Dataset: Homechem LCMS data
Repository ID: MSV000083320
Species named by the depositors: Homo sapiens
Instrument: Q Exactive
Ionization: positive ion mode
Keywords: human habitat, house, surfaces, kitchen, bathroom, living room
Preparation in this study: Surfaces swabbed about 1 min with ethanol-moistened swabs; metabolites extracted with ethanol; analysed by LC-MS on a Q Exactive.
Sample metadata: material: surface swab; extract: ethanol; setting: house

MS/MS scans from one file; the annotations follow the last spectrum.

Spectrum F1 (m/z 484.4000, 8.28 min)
211.133 70 C12H19O3+; 193.122 78 C12H17O2+; 175.112 71 C12H15O+; 165.127 13 C11H17O+; 157.101 21 C12H13+;
151.112 12 C10H15O+; 147.117 31 C11H15+; 133.101 71 C10H13+; 129.055 15 C6H9O3+; 125.060 9 C7H9O2+;
119.085 11 C9H11+; 113.060 37 C6H9O2+; 105.070 24 C8H9+; 101.060 54 C5H9O2+; 99.044 100 C5H7O2+;
85.065 40 C5H9O+; 83.086 9 C6H11+; 81.070 9 C6H9+
Spectrum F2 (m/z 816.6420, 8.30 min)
352.298 7 C25H38N+; 231.961 5; 177.112 12 C8H17O4+; 133.086 47 C6H13O3+; 117.091 5 C6H13O2+;
111.117 5 C8H15+; 89.060 100 C4H9O2+; 87.044 10 C4H7O2+; 85.101 22 C6H13+; 83.086 7 C6H11+
Spectrum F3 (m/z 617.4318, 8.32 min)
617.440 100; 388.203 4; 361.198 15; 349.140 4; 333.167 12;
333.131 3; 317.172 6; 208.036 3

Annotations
F1 (484.4000): The ion is C28H54NO5+.
F2 (816.6420): Ion C42H90NO13+, likely [M+NH4]+ of C42H86O13; structure open. Class: Organooxygen compounds. (p = 0.95).
Candidates for C42H86O13 [M+NH4]+, with the chance of each: CCCCCCCCCCCCCCCCCCOCCOCCOCCOCCOCCOCCOCCOCCOCCOCCOCCOCCO 0.30; none of these 0.70
F3 (617.4318): No annotation.
